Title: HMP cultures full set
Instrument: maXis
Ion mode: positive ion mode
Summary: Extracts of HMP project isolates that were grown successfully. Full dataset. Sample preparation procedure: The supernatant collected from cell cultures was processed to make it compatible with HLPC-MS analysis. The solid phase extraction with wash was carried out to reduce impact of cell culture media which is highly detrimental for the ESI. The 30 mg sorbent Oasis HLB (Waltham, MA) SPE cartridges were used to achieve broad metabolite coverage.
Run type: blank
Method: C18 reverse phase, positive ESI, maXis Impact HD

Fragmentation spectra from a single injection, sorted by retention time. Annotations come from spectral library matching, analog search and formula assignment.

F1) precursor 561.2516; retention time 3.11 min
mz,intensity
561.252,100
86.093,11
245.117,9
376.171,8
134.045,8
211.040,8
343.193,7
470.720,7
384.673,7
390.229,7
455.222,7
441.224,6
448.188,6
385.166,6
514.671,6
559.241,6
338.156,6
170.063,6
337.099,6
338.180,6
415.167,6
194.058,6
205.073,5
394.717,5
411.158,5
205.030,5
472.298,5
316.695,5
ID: Unassigned.

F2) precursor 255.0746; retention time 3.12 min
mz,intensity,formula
255.075,100,C14H11N2O3+ (precursor)
227.080,69,C13H11N2O2+ (loss of CO)
181.075,39,C12H9N2+ (loss of C2H2O3)
154.067,14,
237.064,13,C14H9N2O2+ (loss of H2O)
209.068,13,
228.083,8,
182.074,5,
128.047,5,
238.068,4,
179.061,4,C12H7N2+ (loss of C2H4O3)
127.054,3,C10H7+
155.071,2,
180.056,2,
131.048,2,
140.048,2,
210.073,2,
137.058,2,
213.160,2,
129.054,2,
146.072,2,
146.055,2,
142.032,1,
191.063,1,
181.038,1,
117.054,1,
225.082,1,
228.035,1,
ID: C14H11N2O3+; most likely C14H10N2O3 as [M+H]+. No structure assigned.
Candidates for C14H10N2O3 [M+H]+, with the chance of each: 0.15 9H-Pyrido(3,4-b)indole-3-carboxylic acid, 1-acetyl-, CC(=O)c1nc(C(=O)O)cc2c1[nH]c1ccccc12; 0.10 O=C(O)c1cc2c([nH]c3ccccc32)c(C=CO)n1 (in silico); 0.75 something else

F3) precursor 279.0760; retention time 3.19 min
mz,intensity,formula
205.075,100,C14H9N2+ (loss of C2H2O3)
279.078,51,C16H11N2O3+ (precursor)
233.069,38,C15H9N2O+ (loss of CH2O2)
251.080,33,C15H11N2O2+ (loss of CO)
206.079,14,
261.064,13,C16H9N2O2+ (loss of H2O)
120.081,10,
234.071,10,
204.060,9,
238.100,8,
93.066,8,
105.000,8,
178.065,8,C13H8N+
123.076,7,
149.070,7,
134.099,7,
140.000,7,
167.099,6,
193.067,6,
180.061,6,
79.043,6,
252.086,6,
259.864,6,
97.991,5,
176.063,5,
179.060,5,C12H7N2+
203.055,5,
135.081,4,
ID: C16H11N2O3+; most likely C16H10N2O3 as [M+H]+. No structure assigned.
Candidates for C16H10N2O3 [M+H]+, with the chance of each: 0.34 1-(furan-3-yl)-9H-pyrido[3,4-b]indole-3-carboxylic acid, O=C(O)c1cc2c([nH]c3ccccc32)c(-c2ccoc2)n1; 0.08 Dehydroxymethylflazine, O=C(O)c1cc2c([nH]c3ccccc32)c(-c2ccco2)n1; 0.05 11-oxo-5,10-dihydroindolo[3,2-b]quinoline-9-carboxylic acid, O=C(O)c1cccc2c1[nH]c1c(=O)c3ccccc3[nH]c12; 0.04 O=C(O)c1ccnc2cc(-c3cc4ccccc4o3)[nH]c12; 0.49 something else

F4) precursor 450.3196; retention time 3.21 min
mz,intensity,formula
414.300,100,C26H40NO3+ (loss of 2 H2O)
415.304,25,
339.266,17,C24H35O+
133.100,8,C10H13+
321.257,8,C24H33+
432.308,7,C26H42NO4+ (loss of H2O)
158.080,7,C7H12NO3+
433.311,5,
147.115,5,
416.309,5,
201.158,4,
107.083,4,
131.085,4,
226.141,4,
318.204,4,
105.071,4,
340.276,3,
161.129,3,
215.175,3,
252.157,3,
238.138,3,
257.190,3,
135.116,2,
76.038,2,
201.131,2,
81.068,2,
146.101,2,
173.131,2,
ID: Glycoursodeoxycholic acid, CC(CCC(=O)NCC(=O)O)C1CCC2C3C(O)CC4CC(O)CCC4(C)C3CCC12C or a close isomer (C26H43NO5, [M+H]+). Likely class: Steroids and steroid derivatives.

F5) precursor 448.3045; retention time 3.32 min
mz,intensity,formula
355.262,100,C24H35O2+ (loss of C2H7NO3)
430.296,77,C26H40NO4+ (loss of H2O)
356.261,27,
337.250,22,C24H33O+
76.038,20,
431.299,20,
175.108,17,
271.205,14,C19H27O+
249.171,11,C15H23NO2+•
319.254,11,
373.284,11,
83.084,11,
211.144,11,
374.270,10,C23H36NO3+ (loss of C3H6O2)
187.143,10,
255.171,10,
128.060,9,
264.159,9,C15H22NO3+
309.261,8,
155.087,8,
281.185,8,
186.143,8,
338.261,8,
215.142,7,C15H19O+
240.185,7,
400.175,7,
189.130,7,
190.002,7,
ID: Composition C26H42NO5+; not identified further.

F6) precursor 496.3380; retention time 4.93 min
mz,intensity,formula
184.073,100,C5H15NO4P+
496.338,84,C24H51NO7P+ (precursor)
104.106,32,C5H14NO+
86.095,14,
478.330,9,C24H49NO6P+ (loss of H2O)
493.326,8,
400.009,7,
185.067,7,
413.439,7,
266.128,6,
397.993,6,
186.068,6,
80.946,6,
316.853,5,
90.975,5,
178.060,5,
313.263,5,
395.956,5,
357.907,5,
419.493,5,
420.372,5,
461.791,5,
85.101,5,C6H13+
290.909,4,
341.811,4,
128.951,4,
479.338,4,
279.022,4,
ID: [M+H]+ of LPC 16:0, C24H50NO7P (rule-based lipid annotation).

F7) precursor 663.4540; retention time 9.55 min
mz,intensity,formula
607.389,100,C38H56O4P+ (loss of C4H8)
663.453,84,C42H64O4P+ (precursor)
383.141,83,C22H24O4P+
439.200,77,C26H32O4P+
327.076,73,C18H16O4P+
495.264,67,C30H40O4P+
608.397,38,C38H57O4P+•
496.269,35,C30H41O4P+•
551.328,31,C34H48O4P+
251.045,30,
147.115,20,
440.212,20,C26H33O4P+•
384.143,18,
328.077,15,
552.315,13,
497.267,9,
233.034,8,
252.051,8,
385.142,7,
307.097,6,
496.136,5,
440.256,4,
119.085,4,
159.098,4,
608.456,4,
609.397,4,
345.086,3,
495.184,3,
ID: Tentative: Tris(2,4-di-tert-butylphenyl)phosphate (C42H63O4P, [M+H]+), CC(C)(C)c1ccc(OP(=O)(Oc2ccc(C(C)(C)C)cc2C(C)(C)C)Oc2ccc(C(C)(C)C)cc2C(C)(C)C)c(C(C)(C)C)c1, or a close isomer.
